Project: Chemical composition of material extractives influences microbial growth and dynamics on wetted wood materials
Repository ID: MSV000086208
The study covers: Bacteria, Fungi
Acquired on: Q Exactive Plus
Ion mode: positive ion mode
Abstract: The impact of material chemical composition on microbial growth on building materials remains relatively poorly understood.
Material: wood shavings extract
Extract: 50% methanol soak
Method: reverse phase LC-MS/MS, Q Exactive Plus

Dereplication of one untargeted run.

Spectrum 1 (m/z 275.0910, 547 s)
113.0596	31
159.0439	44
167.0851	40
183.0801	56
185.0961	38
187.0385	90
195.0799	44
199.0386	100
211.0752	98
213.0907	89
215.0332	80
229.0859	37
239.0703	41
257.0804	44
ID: Likely formula C15H14O5 ([M+H]+, ion C15H15O5+). Estimated probability 0.85.
Fragment ions: 113.0596: C6H9O2+ loss of C9H6O3; 159.0439: C10H7O2+ loss of C5H8O3; 167.0851: C13H11+ loss of C2H4O5; 183.0801: C13H11O+ loss of C2H4O4; 185.0961: C13H13O+ loss of C2H2O4; 187.0385: C11H7O3+ loss of C4H8O2; 195.0799: C14H11O+ loss of CH4O4; 199.0386: C12H7O3+ loss of C3H8O2; 211.0752: C14H11O2+ loss of CH2O2 + H2O; 213.0907: C14H13O2+ loss of CH2O3; 215.0332: C12H7O4+ loss of C3H8O; 229.0859: C14H13O3+ loss of CH2O2; 239.0703: C15H11O3+ loss of 2 H2O; 257.0804: C15H13O4+ loss of H2O

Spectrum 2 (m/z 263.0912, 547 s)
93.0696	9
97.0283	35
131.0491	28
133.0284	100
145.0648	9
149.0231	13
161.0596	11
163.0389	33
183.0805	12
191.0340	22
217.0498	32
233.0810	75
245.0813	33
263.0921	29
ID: The ion is C14H15O5+. Likely class: Coumarins and derivatives. Estimated probability 1.00.
Fragment ions: 93.0696: C7H9+ loss of C7H6O5; 97.0283: C5H5O2+ loss of C9H10O3; 131.0491: C9H7O+ loss of C5H8O4; 133.0284: C8H5O2+ loss of C6H10O3; 145.0648: C10H9O+ loss of C4H6O4; 149.0231: C8H5O3+ loss of C6H10O2; 161.0596: C10H9O2+ loss of C4H6O3; 163.0389: C9H7O3+ loss of C5H8O2; 183.0805: C13H11O+ loss of CH4O4; 191.0340: C10H7O4+ loss of C4H8O; 217.0498: C12H9O4+ loss of C2H6O; 233.0810: C13H13O4+ loss of CH2O; 245.0813: C14H13O4+ loss of H2O; 263.0921: precursor

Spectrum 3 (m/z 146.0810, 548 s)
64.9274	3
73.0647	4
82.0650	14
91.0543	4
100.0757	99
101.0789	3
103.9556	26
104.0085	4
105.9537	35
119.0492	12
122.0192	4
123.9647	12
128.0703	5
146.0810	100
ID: Likely formula C6H11NO3 ([M+H]+, ion C6H12NO3+). Likely class: Carboxylic acids and derivatives. Estimated probability 0.97.
Possible structures for C6H11NO3 [M+H]+ (probability): CN1CC(O)CC1C(=O)O 5%; O=C(O)C1CCC(O)CN1 5%; O=C(O)C1CC(O)CCN1 3%; something else 87%
Fragment ions: 73.0647: C4H9O+ loss of C2H3NO2; 82.0650: C5H8N+ loss of CH2O2 + H2O; 100.0757: C5H10NO+ loss of CH2O2; 128.0703: C6H10NO2+ loss of H2O; 146.0810: precursor

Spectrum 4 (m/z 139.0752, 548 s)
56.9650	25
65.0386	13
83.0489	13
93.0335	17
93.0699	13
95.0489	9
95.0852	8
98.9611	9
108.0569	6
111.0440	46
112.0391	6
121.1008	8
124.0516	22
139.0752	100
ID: Likely formula C8H10O2 ([M+H]+, ion C8H11O2+). Estimated probability 0.96.
Fragment ions: 65.0386: C5H5+ loss of C3H6O2; 83.0489: C5H7O+ loss of C3H4O; 93.0335: C6H5O+ loss of C2H6O; 93.0699: C7H9+ loss of CH2O2; 95.0489: C6H7O+ loss of C2H4O; 95.0852: C7H11+ loss of CO2; 111.0440: C6H7O2+ loss of C2H4; 139.0752: precursor

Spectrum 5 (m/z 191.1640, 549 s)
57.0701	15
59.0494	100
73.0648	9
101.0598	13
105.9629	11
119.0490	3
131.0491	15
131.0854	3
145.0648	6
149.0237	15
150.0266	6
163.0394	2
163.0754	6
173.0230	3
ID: Likely formula C10H22O3 ([M+H]+, ion C10H23O3+). Likely class: Organooxygen compounds. Estimated probability 0.93.
Possible structures for C10H22O3 [M+H]+ (probability): 1-(1-butoxypropan-2-yloxy)propan-2-ol, CCCCOCC(C)OCC(C)O 17%; 3-(3-butoxypropoxy)propan-1-ol, CCCCOCCCOCCCO (in silico) 3%; something else 80%
Fragment ions: 57.0701: C4H9+ loss of C6H14O3; 59.0494: C3H7O+ loss of C7H16O2; 73.0648: C4H9O+ loss of C6H14O2; 101.0598: C5H9O2+ loss of C5H14O

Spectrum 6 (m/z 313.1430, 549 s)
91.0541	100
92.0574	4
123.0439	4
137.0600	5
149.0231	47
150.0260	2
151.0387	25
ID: [M+H]+ of C19H20O4: Benzyl butyl phthalate, CCCCOC(=O)c1ccccc1C(=O)OCc1ccccc1, or an isomer much like it. Likely class: Benzene and substituted derivatives. Estimated probability 0.95.
Possible structures for C19H20O4 [M+H]+ (probability): Benzyl butyl phthalate, CCCCOC(=O)c1ccccc1C(=O)OCc1ccccc1 47%; something else 53%
Fragment ions: 91.0541: C7H7+; 137.0600: C8H9O2+ loss of C11H12O2; 149.0231: C8H5O3+ loss of C11H16O; 151.0387: C8H7O3+ loss of C11H14O

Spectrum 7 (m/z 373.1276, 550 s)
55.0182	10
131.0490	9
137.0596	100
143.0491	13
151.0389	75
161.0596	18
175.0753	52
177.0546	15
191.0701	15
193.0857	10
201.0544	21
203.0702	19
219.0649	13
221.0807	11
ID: Likely formula C20H20O7 ([M+H]+, ion C20H21O7+). Estimated probability 0.76.
Possible structures for C20H20O7 [M+H]+ (probability): COc1cc(C2OC(=O)C3C(c4ccc(O)c(OC)c4)OCC23)ccc1O 8%; COc1cc(CC2C(=O)OCC2C(=O)c2ccc(O)c(OC)c2)ccc1O 5%; COc1cc(C2OCC3(O)C(c4ccc5c(c4)OCO5)OCC23)ccc1O 5%; something else 82%
Fragment ions: 55.0182: C3H3O+; 131.0490: C9H7O+; 137.0596: C8H9O2+; 143.0491: C10H7O+; 151.0389: C8H7O3+; 161.0596: C10H9O2+; 175.0753: C11H11O2+ loss of C9H10O5; 177.0546: C10H9O3+ loss of C10H12O4; 191.0701: C11H11O3+ loss of C9H10O4; 193.0857: C11H13O3+ loss of C9H8O4; 201.0544: C12H9O3+ loss of C8H12O4; 203.0702: C12H11O3+ loss of C8H10O4; 219.0649: C12H11O4+ loss of C8H10O3; 221.0807: C12H13O4+ loss of C8H8O3

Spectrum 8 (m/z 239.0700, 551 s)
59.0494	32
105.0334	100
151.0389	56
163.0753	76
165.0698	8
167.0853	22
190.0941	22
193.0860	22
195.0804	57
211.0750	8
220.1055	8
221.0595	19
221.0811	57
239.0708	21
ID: Likely formula C15H10O3 ([M+H]+, ion C15H11O3+). Estimated probability 1.00.
Fragment ions: 105.0334: C7H5O+ loss of C8H6O2; 151.0389: C8H7O3+ loss of C7H4; 165.0698: C13H9+ loss of C2H2O3; 167.0853: C13H11+ loss of C2O3; 195.0804: C14H11O+ loss of CO2; 211.0750: C14H11O2+ loss of CO; 221.0595: C15H9O2+ loss of H2O; 239.0708: precursor
